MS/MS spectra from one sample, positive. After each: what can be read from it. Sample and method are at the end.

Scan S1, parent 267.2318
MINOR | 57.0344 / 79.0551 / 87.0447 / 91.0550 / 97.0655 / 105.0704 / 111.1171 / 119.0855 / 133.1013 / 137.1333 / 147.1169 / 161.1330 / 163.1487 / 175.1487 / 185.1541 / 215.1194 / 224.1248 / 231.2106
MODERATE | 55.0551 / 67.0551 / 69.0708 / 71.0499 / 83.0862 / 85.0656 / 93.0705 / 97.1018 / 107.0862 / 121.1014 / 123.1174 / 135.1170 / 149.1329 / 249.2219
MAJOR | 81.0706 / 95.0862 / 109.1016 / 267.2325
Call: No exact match. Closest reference: FA 20:2 ([M+H]+ 309.2788), shifted by -42.0470 (-C3H6). So [M+H]+ of C17H30O2. Probably C3H6 fewer (shorter chain); the site is not known. Treat the relationship as a lead only. tR 284 s.
Peaks:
- 267.2325: C17H31O2+ precursor
- 249.2219: C17H29O+
- 231.2106: C17H27+
- 163.1487: C12H19+
- 149.1329: C11H17+
- 137.1333: C10H17+
- 135.1170: C10H15+
- 133.1013: C10H13+
- 123.1174: C9H15+
- 121.1014: C9H13+
- 119.0855: C9H11+
- 111.1171: C8H15+
- 109.1016: C8H13+
- 107.0862: C8H11+
- 105.0704: C8H9+
- 97.1018: C7H13+
- 97.0655: C6H9O+
- 95.0862: C7H11+
- 93.0705: C7H9+
- 91.0550: C7H7+
- 85.0656: C5H9O+
- 83.0862: C6H11+
- 81.0706: C6H9+
- 79.0551: C6H7+
- 69.0708: C5H9+
- 67.0551: C5H7+
- 57.0344: C3H5O+
- 55.0551: C4H7+

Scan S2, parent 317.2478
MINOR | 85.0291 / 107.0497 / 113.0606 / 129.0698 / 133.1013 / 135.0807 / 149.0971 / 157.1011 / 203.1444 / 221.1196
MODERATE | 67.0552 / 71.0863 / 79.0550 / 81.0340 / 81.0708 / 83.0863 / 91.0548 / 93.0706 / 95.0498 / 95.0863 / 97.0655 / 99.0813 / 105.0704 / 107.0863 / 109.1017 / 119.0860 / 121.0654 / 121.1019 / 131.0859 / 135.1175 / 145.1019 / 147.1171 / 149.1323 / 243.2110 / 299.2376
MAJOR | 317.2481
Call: Composition C21H33O2+; not identified further. tR 287 s.
Peaks:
- 317.2481: C21H33O2+ precursor
- 299.2376: C21H31O+
- 243.2110: C18H27+
- 203.1444: C14H19O+
- 157.1011: C12H13+
- 149.1323: C11H17+
- 149.0971: C10H13O+
- 147.1171: C11H15+
- 145.1019: C11H13+
- 135.1175: C10H15+
- 135.0807: C9H11O+
- 133.1013: C10H13+
- 131.0859: C10H11+
- 129.0698: C10H9+
- 121.1019: C9H13+
- 121.0654: C8H9O+
- 119.0860: C9H11+
- 113.0606: C6H9O2+
- 109.1017: C8H13+
- 107.0863: C8H11+
- 107.0497: C7H7O+
- 105.0704: C8H9+
- 99.0813: C6H11O+
- 97.0655: C6H9O+
- 95.0863: C7H11+
- 95.0498: C6H7O+
- 93.0706: C7H9+
- 91.0548: C7H7+
- 85.0291: C4H5O2+
- 83.0863: C6H11+
- 81.0708: C6H9+
- 81.0340: C5H5O+
- 79.0550: C6H7+
- 71.0863: C5H11+
- 67.0552: C5H7+

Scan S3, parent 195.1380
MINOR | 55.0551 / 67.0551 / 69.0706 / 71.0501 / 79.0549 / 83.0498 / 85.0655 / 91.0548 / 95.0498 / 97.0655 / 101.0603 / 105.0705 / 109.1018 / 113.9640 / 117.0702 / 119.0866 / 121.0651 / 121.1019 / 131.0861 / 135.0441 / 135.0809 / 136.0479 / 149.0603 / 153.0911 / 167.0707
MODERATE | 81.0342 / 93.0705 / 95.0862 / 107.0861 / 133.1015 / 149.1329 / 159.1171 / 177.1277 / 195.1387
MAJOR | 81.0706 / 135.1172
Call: Composition C12H19O2+; not identified further. tR 291 s.
Peaks:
- 195.1387: C12H19O2+ precursor
- 177.1277: C12H17O+
- 159.1171: C12H15+
- 149.1329: C11H17+
- 135.1172: C10H15+
- 135.0809: C9H11O+
- 133.1015: C10H13+
- 121.1019: C9H13+
- 121.0651: C8H9O+
- 107.0861: C8H11+
- 95.0862: C7H11+
- 95.0498: C6H7O+
- 93.0705: C7H9+
- 91.0548: C7H7+
- 83.0498: C5H7O+
- 81.0706: C6H9+
- 81.0342: C5H5O+
- 79.0549: C6H7+
- 67.0551: C5H7+
- 55.0551: C4H7+

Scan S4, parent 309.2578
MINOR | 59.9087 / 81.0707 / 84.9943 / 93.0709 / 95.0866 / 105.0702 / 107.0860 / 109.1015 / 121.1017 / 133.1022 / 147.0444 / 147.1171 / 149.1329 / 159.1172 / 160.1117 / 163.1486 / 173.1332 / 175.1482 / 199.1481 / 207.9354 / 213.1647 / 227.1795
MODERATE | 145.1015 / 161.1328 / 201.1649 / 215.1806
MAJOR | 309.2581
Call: Composition C23H33+; not identified further. This ion alone may not settle the call. tR 271 s.
Peaks:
- 309.2581: C23H33+ precursor
- 227.1795: C17H23+
- 215.1806: C16H23+
- 213.1647: C16H21+
- 201.1649: C15H21+
- 199.1481: C15H19+
- 175.1482: C13H19+
- 173.1332: C13H17+
- 163.1486: C12H19+
- 161.1328: C12H17+
- 159.1172: C12H15+
- 149.1329: C11H17+
- 147.1171: C11H15+
- 145.1015: C11H13+
- 133.1022: C10H13+
- 121.1017: C9H13+
- 109.1015: C8H13+
- 107.0860: C8H11+
- 105.0702: C8H9+
- 95.0866: C7H11+
- 93.0709: C7H9+
- 81.0707: C6H9+

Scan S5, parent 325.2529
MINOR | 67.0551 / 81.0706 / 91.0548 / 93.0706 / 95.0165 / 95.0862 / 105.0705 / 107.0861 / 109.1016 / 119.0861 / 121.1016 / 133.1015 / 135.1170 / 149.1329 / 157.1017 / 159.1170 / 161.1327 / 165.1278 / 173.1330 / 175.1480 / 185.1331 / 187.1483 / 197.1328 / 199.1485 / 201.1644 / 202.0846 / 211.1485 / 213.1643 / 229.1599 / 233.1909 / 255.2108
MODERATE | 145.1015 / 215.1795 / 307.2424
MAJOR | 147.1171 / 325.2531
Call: Composition C23H33O+; not identified further. tR 280 s.
Peaks:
- 325.2531: C23H33O+ precursor
- 307.2424: C23H31+
- 255.2108: C19H27+
- 215.1795: C16H23+
- 213.1643: C16H21+
- 211.1485: C16H19+
- 201.1644: C15H21+
- 199.1485: C15H19+
- 197.1328: C15H17+
- 187.1483: C14H19+
- 173.1330: C13H17+
- 165.1278: C11H17O+
- 161.1327: C12H17+
- 159.1170: C12H15+
- 149.1329: C11H17+
- 147.1171: C11H15+
- 145.1015: C11H13+
- 135.1170: C10H15+
- 133.1015: C10H13+
- 121.1016: C9H13+
- 119.0861: C9H11+
- 109.1016: C8H13+
- 107.0861: C8H11+
- 105.0705: C8H9+
- 95.0862: C7H11+
- 93.0706: C7H9+
- 91.0548: C7H7+
- 81.0706: C6H9+
- 67.0551: C5H7+

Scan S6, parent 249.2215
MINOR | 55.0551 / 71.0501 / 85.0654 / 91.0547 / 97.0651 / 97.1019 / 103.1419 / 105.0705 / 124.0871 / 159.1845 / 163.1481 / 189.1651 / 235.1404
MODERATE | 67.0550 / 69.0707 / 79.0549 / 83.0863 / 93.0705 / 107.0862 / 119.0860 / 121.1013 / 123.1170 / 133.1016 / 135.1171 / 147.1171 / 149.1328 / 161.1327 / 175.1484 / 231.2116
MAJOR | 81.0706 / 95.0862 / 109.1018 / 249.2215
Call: Composition C17H29O+; not identified further. Co-elutes with S1, which gives this ion as a fragment: possibly formed in the source. tR 285 s.
Peaks:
- 249.2215: C17H29O+ precursor
- 231.2116: C17H27+
- 189.1651: C14H21+
- 175.1484: C13H19+
- 163.1481: C12H19+
- 161.1327: C12H17+
- 149.1328: C11H17+
- 147.1171: C11H15+
- 135.1171: C10H15+
- 133.1016: C10H13+
- 123.1170: C9H15+
- 121.1013: C9H13+
- 119.0860: C9H11+
- 109.1018: C8H13+
- 107.0862: C8H11+
- 105.0705: C8H9+
- 97.1019: C7H13+
- 97.0651: C6H9O+
- 95.0862: C7H11+
- 93.0705: C7H9+
- 91.0547: C7H7+
- 85.0654: C5H9O+
- 83.0863: C6H11+
- 81.0706: C6H9+
- 79.0549: C6H7+
- 71.0501: C4H7O+
- 69.0707: C5H9+
- 67.0550: C5H7+
- 55.0551: C4H7+

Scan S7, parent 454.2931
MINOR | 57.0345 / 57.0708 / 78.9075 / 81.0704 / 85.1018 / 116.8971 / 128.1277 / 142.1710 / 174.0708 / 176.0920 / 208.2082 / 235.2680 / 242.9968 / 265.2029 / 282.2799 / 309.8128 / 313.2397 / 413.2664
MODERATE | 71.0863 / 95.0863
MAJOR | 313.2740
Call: [M+H]+ of LPE 16:0, C21H44NO7P (rule-based lipid annotation). The spectrum gives chain length, not branching or attachment site. tR 305 s.
Peaks:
- 413.2664: C19H42O7P+
- 313.2740: C19H37O3+
- 313.2397: C18H33O4+
- 282.2799: C18H36NO+
- 176.0920: C7H14NO4+
- 95.0863: C7H11+
- 85.1018: C6H13+
- 81.0704: C6H9+
- 71.0863: C5H11+
- 57.0708: C4H9+
- 57.0345: C3H5O+

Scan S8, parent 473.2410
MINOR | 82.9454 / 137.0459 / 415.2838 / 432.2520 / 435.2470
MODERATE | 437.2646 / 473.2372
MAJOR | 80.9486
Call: Unknown. tR 292 s.

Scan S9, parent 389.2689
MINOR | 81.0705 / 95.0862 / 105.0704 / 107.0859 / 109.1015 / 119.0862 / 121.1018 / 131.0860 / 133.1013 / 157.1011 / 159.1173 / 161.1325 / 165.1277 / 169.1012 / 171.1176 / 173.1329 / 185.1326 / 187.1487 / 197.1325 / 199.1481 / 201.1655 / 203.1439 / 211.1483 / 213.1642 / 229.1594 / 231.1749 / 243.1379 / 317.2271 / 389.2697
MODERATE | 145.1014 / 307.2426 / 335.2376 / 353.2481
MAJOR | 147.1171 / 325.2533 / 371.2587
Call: Composition C24H37O4+; not identified further. Likely class: Steroids and steroid derivatives. tR 281 s.
Peaks:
- 389.2697: C24H37O4+ precursor
- 371.2587: C24H35O3+
- 353.2481: C24H33O2+
- 335.2376: C24H31O+
- 325.2533: C23H33O+
- 307.2426: C23H31+
- 231.1749: C16H23O+
- 229.1594: C16H21O+
- 213.1642: C16H21+
- 211.1483: C16H19+
- 199.1481: C15H19+
- 197.1325: C15H17+
- 165.1277: C11H17O+
- 161.1325: C12H17+
- 159.1173: C12H15+
- 147.1171: C11H15+
- 145.1014: C11H13+
- 133.1013: C10H13+
- 119.0862: C9H11+
- 105.0704: C8H9+
- 95.0862: C7H11+

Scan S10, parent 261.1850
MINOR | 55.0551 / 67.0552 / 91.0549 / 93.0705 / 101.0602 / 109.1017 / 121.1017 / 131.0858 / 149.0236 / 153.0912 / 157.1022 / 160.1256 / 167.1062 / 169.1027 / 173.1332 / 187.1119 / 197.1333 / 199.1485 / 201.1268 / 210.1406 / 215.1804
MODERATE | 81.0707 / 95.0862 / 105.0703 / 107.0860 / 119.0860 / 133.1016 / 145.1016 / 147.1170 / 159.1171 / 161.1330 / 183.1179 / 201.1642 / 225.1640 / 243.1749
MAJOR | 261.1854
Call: Composition C17H25O2+; not identified further. May be an in-source fragment. tR 291 s.
Peaks:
- 261.1854: C17H25O2+ precursor
- 243.1749: C17H23O+
- 225.1640: C17H21+
- 215.1804: C16H23+
- 210.1406: C16H18+•
- 201.1642: C15H21+
- 199.1485: C15H19+
- 197.1333: C15H17+
- 187.1119: C13H15O+
- 183.1179: C14H15+
- 173.1332: C13H17+
- 161.1330: C12H17+
- 160.1256: C12H16+•
- 159.1171: C12H15+
- 157.1022: C12H13+
- 153.0912: C9H13O2+
- 147.1170: C11H15+
- 145.1016: C11H13+
- 133.1016: C10H13+
- 131.0858: C10H11+
- 121.1017: C9H13+
- 119.0860: C9H11+
- 109.1017: C8H13+
- 107.0860: C8H11+
- 105.0703: C8H9+
- 101.0602: C5H9O2+
- 95.0862: C7H11+
- 93.0705: C7H9+
- 91.0549: C7H7+
- 81.0707: C6H9+
- 67.0552: C5H7+
- 55.0551: C4H7+

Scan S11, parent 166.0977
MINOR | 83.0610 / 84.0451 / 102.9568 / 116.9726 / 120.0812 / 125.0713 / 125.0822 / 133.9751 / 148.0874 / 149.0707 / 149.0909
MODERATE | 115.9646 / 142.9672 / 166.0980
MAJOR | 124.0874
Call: Ion C8H12N3O+, likely [M+H]+ of C8H11N3O; structure open. tR 298 s.
Peaks:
- 166.0980: C8H12N3O+ precursor
- 125.0713: C6H9N2O+
- 124.0874: C6H10N3+
- 84.0451: C4H6NO+
Structure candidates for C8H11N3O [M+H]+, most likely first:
- 0.05 N-(4,6-dimethylpyrimidin-2-yl)acetamide, CC(=O)Nc1nc(C)cc(C)n1
- 0.05 N-(2,5-dimethylpyrimidin-4-yl)acetamide, CC(=O)Nc1nc(C)ncc1C (in silico)
- 0.90 not listed

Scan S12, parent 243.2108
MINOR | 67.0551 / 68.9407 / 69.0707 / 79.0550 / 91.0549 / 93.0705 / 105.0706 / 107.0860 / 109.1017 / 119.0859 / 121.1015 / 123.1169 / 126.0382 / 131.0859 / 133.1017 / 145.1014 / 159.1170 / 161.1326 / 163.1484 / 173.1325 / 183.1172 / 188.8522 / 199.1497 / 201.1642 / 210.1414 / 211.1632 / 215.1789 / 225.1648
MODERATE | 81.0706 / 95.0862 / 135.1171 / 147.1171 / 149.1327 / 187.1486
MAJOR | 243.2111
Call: Composition C18H27+; not identified further. tR 290 s.
Peaks:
- 243.2111: C18H27+ precursor
- 201.1642: C15H21+
- 199.1497: C15H19+
- 187.1486: C14H19+
- 173.1325: C13H17+
- 163.1484: C12H19+
- 161.1326: C12H17+
- 159.1170: C12H15+
- 149.1327: C11H17+
- 147.1171: C11H15+
- 145.1014: C11H13+
- 135.1171: C10H15+
- 133.1017: C10H13+
- 131.0859: C10H11+
- 123.1169: C9H15+
- 121.1015: C9H13+
- 119.0859: C9H11+
- 109.1017: C8H13+
- 107.0860: C8H11+
- 105.0706: C8H9+
- 95.0862: C7H11+
- 93.0705: C7H9+
- 91.0549: C7H7+
- 81.0706: C6H9+
- 79.0550: C6H7+
- 69.0707: C5H9+
- 67.0551: C5H7+

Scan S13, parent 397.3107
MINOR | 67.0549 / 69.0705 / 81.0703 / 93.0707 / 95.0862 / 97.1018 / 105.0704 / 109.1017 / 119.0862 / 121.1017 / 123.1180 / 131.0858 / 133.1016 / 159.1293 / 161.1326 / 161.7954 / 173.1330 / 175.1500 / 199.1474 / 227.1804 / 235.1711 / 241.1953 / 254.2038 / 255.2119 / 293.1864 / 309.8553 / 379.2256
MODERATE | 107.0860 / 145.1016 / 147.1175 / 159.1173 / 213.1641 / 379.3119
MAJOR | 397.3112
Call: Composition C27H41O2+; not identified further. tR 296 s.
Peaks:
- 397.3112: C27H41O2+ precursor
- 255.2119: C19H27+
- 254.2038: C19H26+•
- 241.1953: C18H25+
- 235.1711: C15H23O2+
- 227.1804: C17H23+
- 213.1641: C16H21+
- 173.1330: C13H17+
- 161.1326: C12H17+
- 159.1173: C12H15+
- 147.1175: C11H15+
- 145.1016: C11H13+
- 133.1016: C10H13+
- 131.0858: C10H11+
- 123.1180: C9H15+
- 121.1017: C9H13+
- 119.0862: C9H11+
- 109.1017: C8H13+
- 107.0860: C8H11+
- 105.0704: C8H9+
- 97.1018: C7H13+
- 95.0862: C7H11+
- 93.0707: C7H9+
- 81.0703: C6H9+
- 69.0705: C5H9+
- 67.0549: C5H7+

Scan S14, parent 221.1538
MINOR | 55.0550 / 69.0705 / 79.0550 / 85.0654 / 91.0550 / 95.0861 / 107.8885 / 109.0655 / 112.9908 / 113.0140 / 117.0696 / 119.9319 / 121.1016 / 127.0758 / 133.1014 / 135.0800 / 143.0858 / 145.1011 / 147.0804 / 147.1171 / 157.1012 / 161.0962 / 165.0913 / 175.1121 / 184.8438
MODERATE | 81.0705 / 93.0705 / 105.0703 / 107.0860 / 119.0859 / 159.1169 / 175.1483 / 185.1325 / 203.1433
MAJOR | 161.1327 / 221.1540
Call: Ion C14H21O2+, likely [M+H]+ of C14H20O2; structure open. tR 292 s.
Peaks:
- 221.1540: C14H21O2+ precursor
- 203.1433: C14H19O+
- 185.1325: C14H17+
- 175.1483: C13H19+
- 175.1121: C12H15O+
- 165.0913: C10H13O2+
- 161.1327: C12H17+
- 161.0962: C11H13O+
- 159.1169: C12H15+
- 147.1171: C11H15+
- 147.0804: C10H11O+
- 145.1011: C11H13+
- 143.0858: C11H11+
- 133.1014: C10H13+
- 121.1016: C9H13+
- 119.0859: C9H11+
- 107.0860: C8H11+
- 105.0703: C8H9+
- 95.0861: C7H11+
- 93.0705: C7H9+
- 85.0654: C5H9O+
- 81.0705: C6H9+
- 79.0550: C6H7+

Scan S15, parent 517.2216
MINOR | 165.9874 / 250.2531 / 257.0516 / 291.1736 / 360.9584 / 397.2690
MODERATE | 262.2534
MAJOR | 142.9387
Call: Unknown. tR 274 s.

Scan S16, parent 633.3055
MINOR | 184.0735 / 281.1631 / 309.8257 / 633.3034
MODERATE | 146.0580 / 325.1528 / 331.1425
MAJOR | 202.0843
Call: Unassigned. tR 299 s.

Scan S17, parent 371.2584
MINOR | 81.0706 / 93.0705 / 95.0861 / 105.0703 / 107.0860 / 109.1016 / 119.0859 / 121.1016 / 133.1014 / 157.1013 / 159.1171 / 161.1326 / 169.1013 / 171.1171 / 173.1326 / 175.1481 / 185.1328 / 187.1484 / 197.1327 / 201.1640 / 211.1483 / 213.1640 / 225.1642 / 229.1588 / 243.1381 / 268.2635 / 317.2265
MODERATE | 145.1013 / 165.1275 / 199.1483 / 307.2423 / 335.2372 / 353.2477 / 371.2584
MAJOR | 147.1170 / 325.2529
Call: Composition C24H35O3+; not identified further. May be an in-source fragment. tR 280 s.
Peaks:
- 371.2584: C24H35O3+ precursor
- 353.2477: C24H33O2+
- 335.2372: C24H31O+
- 325.2529: C23H33O+
- 307.2423: C23H31+
- 243.1381: C16H19O2+
- 213.1640: C16H21+
- 211.1483: C16H19+
- 199.1483: C15H19+
- 197.1327: C15H17+
- 165.1275: C11H17O+
- 161.1326: C12H17+
- 159.1171: C12H15+
- 147.1170: C11H15+
- 145.1013: C11H13+
- 133.1014: C10H13+
- 119.0859: C9H11+
- 107.0860: C8H11+
- 105.0703: C8H9+

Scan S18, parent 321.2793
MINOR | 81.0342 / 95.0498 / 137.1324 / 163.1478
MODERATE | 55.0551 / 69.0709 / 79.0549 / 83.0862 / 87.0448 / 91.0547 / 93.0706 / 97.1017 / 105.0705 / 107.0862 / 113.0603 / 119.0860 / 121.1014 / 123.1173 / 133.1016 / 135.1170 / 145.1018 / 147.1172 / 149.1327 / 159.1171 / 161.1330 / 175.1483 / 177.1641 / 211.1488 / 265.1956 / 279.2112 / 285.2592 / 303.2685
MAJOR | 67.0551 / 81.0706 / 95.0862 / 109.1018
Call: Composition C21H37O2+; not identified further. tR 287 s.
Peaks:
- 303.2685: C21H35O+
- 285.2592: C21H33+
- 177.1641: C13H21+
- 175.1483: C13H19+
- 163.1478: C12H19+
- 161.1330: C12H17+
- 159.1171: C12H15+
- 149.1327: C11H17+
- 147.1172: C11H15+
- 145.1018: C11H13+
- 137.1324: C10H17+
- 135.1170: C10H15+
- 133.1016: C10H13+
- 123.1173: C9H15+
- 121.1014: C9H13+
- 119.0860: C9H11+
- 113.0603: C6H9O2+
- 109.1018: C8H13+
- 107.0862: C8H11+
- 105.0705: C8H9+
- 97.1017: C7H13+
- 95.0862: C7H11+
- 95.0498: C6H7O+
- 93.0706: C7H9+
- 91.0547: C7H7+
- 87.0448: C4H7O2+
- 83.0862: C6H11+
- 81.0706: C6H9+
- 81.0342: C5H5O+
- 79.0549: C6H7+
- 69.0709: C5H9+
- 67.0551: C5H7+
- 55.0551: C4H7+

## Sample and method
Organism or sample type: Homo sapiens
Mass spectrometer: Q Exactive
Treatment: anti-inflammatory diet
Clinical group: rheumatoid arthritis
Time: visit T3
Extract: methanol-water (1:1)
Material: feces
Method: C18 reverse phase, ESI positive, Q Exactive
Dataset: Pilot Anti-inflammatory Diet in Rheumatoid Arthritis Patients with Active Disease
